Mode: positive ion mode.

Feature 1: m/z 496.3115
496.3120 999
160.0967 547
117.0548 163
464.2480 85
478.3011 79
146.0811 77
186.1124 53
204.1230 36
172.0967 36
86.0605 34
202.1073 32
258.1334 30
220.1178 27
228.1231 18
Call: Composition C23H46NO10+; not identified further. Confidence 0.98. Retention 358 s.
Peak assignments: 86.0605 = C4H8NO+; 117.0548 = C5H9O3+; 146.0811 = C6H12NO3+; 160.0967 = C7H14NO3+; 172.0967 = C8H14NO3+; 186.1124 = C9H16NO3+; 202.1073 = C9H16NO4+; 204.1230 = C9H18NO4+; 220.1178 = C9H18NO5+; 258.1334 = C12H20NO5+; 478.3011 = C23H44NO9+; 496.3120 = precursor

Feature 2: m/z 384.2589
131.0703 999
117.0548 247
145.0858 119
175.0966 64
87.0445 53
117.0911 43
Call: Ion C17H38NO8+, likely [M+NH4]+ of C17H34O8; structure open. Confidence 0.98. Retention 362 s.
Peak assignments: 87.0445 = C4H7O2+; 117.0548 = C5H9O3+; 117.0911 = C6H13O2+; 131.0703 = C6H11O3+; 145.0858 = C7H13O3+; 175.0966 = C8H15O4+

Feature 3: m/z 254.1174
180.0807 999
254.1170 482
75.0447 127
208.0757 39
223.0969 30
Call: Composition C16H16NO2+; not identified further. Confidence 0.99. Retention 359 s.
Peak assignments: 75.0447 = C3H7O2+; 180.0807 = C13H10N+; 254.1170 = precursor

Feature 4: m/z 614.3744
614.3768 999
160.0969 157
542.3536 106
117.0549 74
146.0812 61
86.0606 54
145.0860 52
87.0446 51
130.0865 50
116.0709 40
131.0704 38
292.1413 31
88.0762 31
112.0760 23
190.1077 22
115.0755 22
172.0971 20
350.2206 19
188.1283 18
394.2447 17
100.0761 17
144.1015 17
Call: Formula only (level 4): ion C28H56NO13+; adduct uncertain. Retention 381 s.
Peak assignments: 86.0606 = C4H8NO+; 87.0446 = C4H7O2+; 88.0762 = C4H10NO+; 100.0761 = C5H10NO+; 112.0760 = C6H10NO+; 115.0755 = C6H11O2+; 116.0709 = C5H10NO2+; 117.0549 = C5H9O3+; 130.0865 = C6H12NO2+; 131.0704 = C6H11O3+; 144.1015 = C7H14NO2+; 145.0860 = C7H13O3+; 146.0812 = C6H12NO3+; 160.0969 = C7H14NO3+; 172.0971 = C8H14NO3+; 188.1283 = C9H18NO3+; 190.1077 = C8H16NO4+; 394.2447 = C18H36NO8+; 542.3536 = C25H52NO11+; 614.3768 = precursor

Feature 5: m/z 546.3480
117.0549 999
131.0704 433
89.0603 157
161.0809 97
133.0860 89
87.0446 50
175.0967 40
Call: Ion C24H52NO12+, likely [M+NH4]+ of C24H48O12; structure open. Confidence 0.99. Retention 364 s.
Peak assignments: 87.0446 = C4H7O2+; 89.0603 = C4H9O2+; 117.0549 = C5H9O3+; 131.0704 = C6H11O3+; 133.0860 = C6H13O3+; 161.0809 = C7H13O4+
Ranked candidates for C24H48O12 [M+NH4]+: COC(=O)COCCOCCOCCOCCOCCOCCOCCOCCOCCOC(C)C 14%; CCOC(=O)CCOCCOCCOCCOCCOCCOCCOCCOCCOCCOC 13%; CCOCCOCCOCCOCCOCCOCCOCCOCCOCCOCCC(=O)OC 8%; none of these 65%

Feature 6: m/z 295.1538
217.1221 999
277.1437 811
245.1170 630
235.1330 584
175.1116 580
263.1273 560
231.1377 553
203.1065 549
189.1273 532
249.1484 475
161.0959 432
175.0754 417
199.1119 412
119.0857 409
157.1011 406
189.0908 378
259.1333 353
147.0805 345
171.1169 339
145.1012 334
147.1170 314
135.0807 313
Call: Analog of parthenolide (C=C1C(=O)OC2C1CCC(C)=CCCC1(C)OC21); mass difference +46.0055, +CH2O2. 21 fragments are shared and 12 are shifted. Likely C16H22O5, observed as [M+H]+. The link is tentative. Retention 375 s.
Peak assignments: 119.0857 = C9H11+; 145.1012 = C11H13+; 147.0805 = C10H11O+; 147.1170 = C11H15+; 157.1011 = C12H13+; 161.0959 = C11H13O+; 171.1169 = C13H15+; 175.0754 = C11H11O2+; 175.1116 = C12H15O+; 189.0908 = C12H13O2+; 189.1273 = C13H17O+; 203.1065 = C13H15O2+; 217.1221 = C14H17O2+; 231.1377 = C15H19O2+; 235.1330 = C14H19O3+; 249.1484 = C15H21O3+; 259.1333 = C16H19O3+; 277.1437 = C16H21O4+

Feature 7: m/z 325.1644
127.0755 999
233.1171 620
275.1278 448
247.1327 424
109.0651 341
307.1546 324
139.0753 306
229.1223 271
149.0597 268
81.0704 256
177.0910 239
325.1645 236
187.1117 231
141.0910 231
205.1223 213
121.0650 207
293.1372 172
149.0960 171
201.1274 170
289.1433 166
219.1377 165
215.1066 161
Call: Ion C17H25O6+, likely [M+H]+ of C17H24O6; structure open. Confidence 0.86. Retention 391 s.
Peak assignments: 81.0704 = C6H9+; 109.0651 = C7H9O+; 121.0650 = C8H9O+; 127.0755 = C7H11O2+; 139.0753 = C8H11O2+; 141.0910 = C8H13O2+; 149.0597 = C9H9O2+; 149.0960 = C10H13O+; 177.0910 = C11H13O2+; 187.1117 = C13H15O+; 201.1274 = C14H17O+; 205.1223 = C13H17O2+; 215.1066 = C14H15O2+; 219.1377 = C14H19O2+; 229.1223 = C15H17O2+; 233.1171 = C14H17O3+; 247.1327 = C15H19O3+; 275.1278 = C16H19O4+; 289.1433 = C17H21O4+; 307.1546 = C17H23O5+; 325.1645 = precursor

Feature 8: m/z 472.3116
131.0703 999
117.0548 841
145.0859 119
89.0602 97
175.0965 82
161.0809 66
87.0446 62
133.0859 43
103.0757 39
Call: Ion C21H46NO10+, likely [M+NH4]+ of C21H42O10; structure open. Confidence 0.98. Retention 383 s.
Peak assignments: 87.0446 = C4H7O2+; 89.0602 = C4H9O2+; 117.0548 = C5H9O3+; 131.0703 = C6H11O3+; 133.0859 = C6H13O3+; 145.0859 = C7H13O3+; 161.0809 = C7H13O4+; 175.0965 = C8H15O4+
Ranked candidates for C21H42O10 [M+NH4]+: COC(=O)CCOCCOCCOCCOCCOCCOCCOCCOC(C)C 25%; CCOCCOCCOCCOCCOCCOCCOCCOCCC(=O)OCC 12%; CCCOCCOCCOCCOCCOCCOCCOCCOCCC(=O)OC 3%; none of these 60%

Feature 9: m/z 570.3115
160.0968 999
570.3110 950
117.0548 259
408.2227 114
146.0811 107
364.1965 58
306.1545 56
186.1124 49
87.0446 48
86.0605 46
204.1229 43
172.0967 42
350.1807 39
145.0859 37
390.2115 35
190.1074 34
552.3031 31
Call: Formula only (level 4): ion C25H48NO13+; adduct uncertain. Retention 360 s.
Peak assignments: 86.0605 = C4H8NO+; 87.0446 = C4H7O2+; 117.0548 = C5H9O3+; 146.0811 = C6H12NO3+; 160.0968 = C7H14NO3+; 172.0967 = C8H14NO3+; 186.1124 = C9H16NO3+; 204.1229 = C9H18NO4+; 306.1545 = C13H24NO7+; 364.1965 = C16H30NO8+; 408.2227 = C18H34NO9+; 570.3110 = precursor

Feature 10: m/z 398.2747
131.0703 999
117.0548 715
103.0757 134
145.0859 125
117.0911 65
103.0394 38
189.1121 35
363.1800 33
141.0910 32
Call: Ion C18H40NO8+, likely [M+NH4]+ of C18H36O8; structure open. Confidence 0.98. Retention 385 s.
Peak assignments: 103.0757 = C5H11O2+; 117.0548 = C5H9O3+; 117.0911 = C6H13O2+; 131.0703 = C6H11O3+; 145.0859 = C7H13O3+

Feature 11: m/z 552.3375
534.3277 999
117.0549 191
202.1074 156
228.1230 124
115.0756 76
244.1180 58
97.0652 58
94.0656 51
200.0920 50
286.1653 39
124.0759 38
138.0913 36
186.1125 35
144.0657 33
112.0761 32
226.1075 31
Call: Ion C26H50NO11+, likely [M+H]+ of C26H49NO11; structure open. Confidence 0.93. Retention 377 s.
Peak assignments: 94.0656 = C6H8N+; 97.0652 = C6H9O+; 115.0756 = C6H11O2+; 117.0549 = C5H9O3+; 200.0920 = C9H14NO4+; 202.1074 = C9H16NO4+; 228.1230 = C11H18NO4+; 244.1180 = C11H18NO5+; 534.3277 = C26H48NO10+

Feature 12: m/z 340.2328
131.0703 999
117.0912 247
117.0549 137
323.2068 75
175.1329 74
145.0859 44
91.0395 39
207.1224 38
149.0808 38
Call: Ion C15H34NO7+, likely [M+NH4]+ of C15H30O7; structure open. Confidence 0.98. Retention 363 s.
Peak assignments: 117.0549 = C5H9O3+; 117.0912 = C6H13O2+; 131.0703 = C6H11O3+; 145.0859 = C7H13O3+; 175.1329 = C9H19O3+; 323.2068 = C15H31O7+

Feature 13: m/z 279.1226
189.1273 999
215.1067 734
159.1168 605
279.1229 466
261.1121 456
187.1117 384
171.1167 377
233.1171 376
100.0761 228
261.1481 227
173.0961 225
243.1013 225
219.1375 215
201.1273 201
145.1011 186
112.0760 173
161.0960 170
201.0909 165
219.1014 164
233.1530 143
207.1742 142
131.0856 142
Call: Ion C15H19O5+, likely [M+H]+ of C15H18O5; structure open. Confidence 0.93. Retention 389 s.
Peak assignments: 131.0856 = C10H11+; 145.1011 = C11H13+; 159.1168 = C12H15+; 161.0960 = C11H13O+; 171.1167 = C13H15+; 173.0961 = C12H13O+; 187.1117 = C13H15O+; 189.1273 = C13H17O+; 201.0909 = C13H13O2+; 201.1273 = C14H17O+; 215.1067 = C14H15O2+; 219.1014 = C13H15O3+; 233.1171 = C14H17O3+; 243.1013 = C15H15O3+; 261.1121 = C15H17O4+; 279.1229 = precursor

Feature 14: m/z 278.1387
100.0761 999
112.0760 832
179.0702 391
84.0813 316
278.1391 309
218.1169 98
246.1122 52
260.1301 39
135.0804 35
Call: Ion C15H20NO4+, likely [M+H]+ of C15H19NO4; structure open. Confidence 0.74. Retention 389 s.
Peak assignments: 84.0813 = C5H10N+; 100.0761 = C5H10NO+; 112.0760 = C6H10NO+; 179.0702 = C10H11O3+; 246.1122 = C14H16NO3+; 278.1391 = precursor

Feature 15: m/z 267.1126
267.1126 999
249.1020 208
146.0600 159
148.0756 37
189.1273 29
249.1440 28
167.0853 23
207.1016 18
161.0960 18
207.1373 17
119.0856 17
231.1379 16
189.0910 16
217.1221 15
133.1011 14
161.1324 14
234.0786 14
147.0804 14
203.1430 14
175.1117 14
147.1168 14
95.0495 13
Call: Ion C16H15N2O2+, likely [M+H]+ of C16H14N2O2; structure open. Confidence 0.85. Retention 392 s.
Peak assignments: 95.0495 = C6H7O+; 119.0856 = C9H11+; 146.0600 = C9H8NO+; 147.0804 = C10H11O+; 148.0756 = C9H10NO+; 167.0853 = C13H11+; 189.0910 = C12H13O2+; 249.1020 = C16H13N2O+; 267.1126 = precursor

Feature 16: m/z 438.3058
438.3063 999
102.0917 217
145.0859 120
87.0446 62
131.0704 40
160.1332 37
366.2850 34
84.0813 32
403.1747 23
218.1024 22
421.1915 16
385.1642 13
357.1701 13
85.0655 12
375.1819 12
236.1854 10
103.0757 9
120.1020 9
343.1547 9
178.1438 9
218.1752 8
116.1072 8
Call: Precursor ion composition C21H44NO8+; no structure assigned. Retention 359 s.
Peak assignments: 84.0813 = C5H10N+; 85.0655 = C5H9O+; 87.0446 = C4H7O2+; 102.0917 = C5H12NO+; 103.0757 = C5H11O2+; 120.1020 = C5H14NO2+; 131.0704 = C6H11O3+; 145.0859 = C7H13O3+; 160.1332 = C8H18NO2+; 178.1438 = C8H20NO3+; 218.1024 = C9H16NO5+; 236.1854 = C11H26NO4+; 366.2850 = C18H40NO6+; 438.3063 = precursor

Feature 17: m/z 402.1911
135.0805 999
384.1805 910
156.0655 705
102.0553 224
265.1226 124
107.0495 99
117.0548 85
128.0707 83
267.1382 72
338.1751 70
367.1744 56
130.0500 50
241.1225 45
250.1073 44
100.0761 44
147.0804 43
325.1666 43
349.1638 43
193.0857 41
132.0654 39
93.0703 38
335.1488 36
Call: Ion C22H28NO6+, likely [M+H]+ of C22H27NO6; structure open. Confidence 0.98. Retention 375 s.
Peak assignments: 100.0761 = C5H10NO+; 102.0553 = C4H8NO2+; 107.0495 = C7H7O+; 117.0548 = C5H9O3+; 128.0707 = C6H10NO2+; 130.0500 = C5H8NO3+; 135.0805 = C9H11O+; 147.0804 = C10H11O+; 156.0655 = C7H10NO3+; 193.0857 = C11H13O3+; 241.1225 = C16H17O2+; 250.1073 = C13H16NO4+; 265.1226 = C18H17O2+; 267.1382 = C18H19O2+; 338.1751 = C21H24NO3+; 384.1805 = C22H26NO5+

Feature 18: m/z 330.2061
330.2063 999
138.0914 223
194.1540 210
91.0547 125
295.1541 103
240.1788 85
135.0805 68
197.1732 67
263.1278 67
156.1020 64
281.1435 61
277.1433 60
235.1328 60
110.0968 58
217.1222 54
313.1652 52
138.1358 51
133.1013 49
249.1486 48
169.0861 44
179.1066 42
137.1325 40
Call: Composition C20H28NO3+; not identified further. Confidence 0.98. Retention 393 s.
Peak assignments: 91.0547 = C7H7+; 110.0968 = C7H12N+; 133.1013 = C10H13+; 135.0805 = C9H11O+; 137.1325 = C10H17+; 138.0914 = C8H12NO+; 156.1020 = C8H14NO2+; 169.0861 = C9H13O3+; 179.1066 = C11H15O2+; 194.1540 = C12H20NO+; 217.1222 = C14H17O2+; 235.1328 = C14H19O3+; 249.1486 = C15H21O3+; 330.2063 = precursor
Ranked candidates for C20H28NO3 [M]+: CCCC[N+]1(C)C2CC(OC(=O)Cc3ccccc3)CC1C1OC12 16%; none of these 84%

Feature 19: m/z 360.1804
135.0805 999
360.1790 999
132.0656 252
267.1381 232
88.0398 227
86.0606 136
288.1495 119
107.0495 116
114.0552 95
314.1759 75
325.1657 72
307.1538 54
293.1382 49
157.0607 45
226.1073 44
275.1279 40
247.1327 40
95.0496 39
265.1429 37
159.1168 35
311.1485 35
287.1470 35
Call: Ion C20H26NO5+, likely [M+H]+ of C20H25NO5; structure open. Likely class: Benzene and substituted derivatives. Confidence 0.99. Retention 365 s.
Peak assignments: 86.0606 = C4H8NO+; 88.0398 = C3H6NO2+; 107.0495 = C7H7O+; 114.0552 = C5H8NO2+; 132.0656 = C5H10NO3+; 135.0805 = C9H11O+; 226.1073 = C11H16NO4+; 267.1381 = C18H19O2+; 275.1279 = C16H19O4+; 293.1382 = C16H21O5+; 307.1538 = C17H23O5+; 314.1759 = C19H24NO3+; 360.1790 = precursor
Ranked candidates for C20H25NO5 [M+H]+: CC(C)(c1ccc(O)cc1)c1ccc(OCC(O)CNCC(=O)O)cc1 (in silico) 16%; none of these 84%

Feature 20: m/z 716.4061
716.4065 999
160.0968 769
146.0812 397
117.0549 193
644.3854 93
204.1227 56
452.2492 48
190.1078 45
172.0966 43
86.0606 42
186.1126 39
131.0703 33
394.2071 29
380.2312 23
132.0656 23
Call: Formula only (level 4): ion C32H62NO16+; adduct uncertain. Retention 380 s.
Peak assignments: 86.0606 = C4H8NO+; 117.0549 = C5H9O3+; 131.0703 = C6H11O3+; 146.0812 = C6H12NO3+; 160.0968 = C7H14NO3+; 172.0966 = C8H14NO3+; 186.1126 = C9H16NO3+; 190.1078 = C8H16NO4+; 204.1227 = C9H18NO4+; 452.2492 = C20H38NO10+; 644.3854 = C29H58NO14+; 716.4065 = precursor

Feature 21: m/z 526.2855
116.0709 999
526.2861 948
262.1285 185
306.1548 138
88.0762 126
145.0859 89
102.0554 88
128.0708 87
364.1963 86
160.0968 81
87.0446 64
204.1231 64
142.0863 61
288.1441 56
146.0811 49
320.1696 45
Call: Precursor ion composition C23H44NO12+; no structure assigned. Retention 359 s.
Peak assignments: 87.0446 = C4H7O2+; 88.0762 = C4H10NO+; 102.0554 = C4H8NO2+; 116.0709 = C5H10NO2+; 128.0708 = C6H10NO2+; 142.0863 = C7H12NO2+; 145.0859 = C7H13O3+; 146.0811 = C6H12NO3+; 160.0968 = C7H14NO3+; 204.1231 = C9H18NO4+; 262.1285 = C11H20NO6+; 288.1441 = C13H22NO6+; 306.1548 = C13H24NO7+; 364.1963 = C16H30NO8+; 526.2861 = precursor

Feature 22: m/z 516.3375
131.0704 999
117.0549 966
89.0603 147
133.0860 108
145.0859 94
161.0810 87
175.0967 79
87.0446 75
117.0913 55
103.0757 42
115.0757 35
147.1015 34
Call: Ion C23H50NO11+, likely [M+NH4]+ of C23H46O11; structure open. Confidence 0.98. Retention 393 s.
Peak assignments: 87.0446 = C4H7O2+; 89.0603 = C4H9O2+; 103.0757 = C5H11O2+; 117.0549 = C5H9O3+; 117.0913 = C6H13O2+; 131.0704 = C6H11O3+; 133.0860 = C6H13O3+; 145.0859 = C7H13O3+; 161.0810 = C7H13O4+; 175.0967 = C8H15O4+

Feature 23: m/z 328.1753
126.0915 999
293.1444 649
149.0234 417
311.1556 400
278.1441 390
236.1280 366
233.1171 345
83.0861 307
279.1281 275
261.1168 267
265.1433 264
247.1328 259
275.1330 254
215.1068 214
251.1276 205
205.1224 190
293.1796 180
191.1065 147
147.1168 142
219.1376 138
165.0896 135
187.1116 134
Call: Composition C16H26NO6+; not identified further. Confidence 1.00. Retention 378 s.
Peak assignments: 83.0861 = C6H11+; 147.1168 = C11H15+; 149.0234 = C8H5O3+; 187.1116 = C13H15O+; 191.1065 = C12H15O2+; 205.1224 = C13H17O2+; 215.1068 = C14H15O2+; 219.1376 = C14H19O2+; 233.1171 = C14H17O3+; 236.1280 = C13H18NO3+; 247.1328 = C15H19O3+; 251.1276 = C14H19O4+; 265.1433 = C15H21O4+

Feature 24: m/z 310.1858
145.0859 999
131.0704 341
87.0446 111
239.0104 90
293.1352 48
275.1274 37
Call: Ion C13H28NO7+, likely [M+NH4]+ of C13H24O7; structure open. Confidence 0.98. Retention 391 s.
Peak assignments: 87.0446 = C4H7O2+; 131.0704 = C6H11O3+; 145.0859 = C7H13O3+

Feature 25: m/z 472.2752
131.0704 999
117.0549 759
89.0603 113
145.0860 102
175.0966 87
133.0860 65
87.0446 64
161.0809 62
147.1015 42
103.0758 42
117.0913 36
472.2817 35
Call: Ion C20H42NO11+, likely [M+NH4]+ of C20H38O11; structure open. Likely class: Carboxylic acids and derivatives. Confidence 0.98. Retention 387 s.
Peak assignments: 87.0446 = C4H7O2+; 89.0603 = C4H9O2+; 103.0758 = C5H11O2+; 117.0549 = C5H9O3+; 131.0704 = C6H11O3+; 133.0860 = C6H13O3+; 145.0860 = C7H13O3+; 147.1015 = C7H15O3+; 161.0809 = C7H13O4+; 175.0966 = C8H15O4+; 472.2817 = precursor
Ranked candidates for C20H38O11 [M+NH4]+: CCOC(=O)CCOCCOCCOCCOCCOCCOCCOCC(=O)OC 17%; COC(=O)CCOCCOCCOCCOCCOCCOCCOCCC(=O)OC 16%; CCOC(=O)COCCOCCOCCOCCOCCOCCOCC(=O)OCC 9%; none of these 58%

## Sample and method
Source given for the study: environmental samples
Acquired on: Q Exactive
Preparation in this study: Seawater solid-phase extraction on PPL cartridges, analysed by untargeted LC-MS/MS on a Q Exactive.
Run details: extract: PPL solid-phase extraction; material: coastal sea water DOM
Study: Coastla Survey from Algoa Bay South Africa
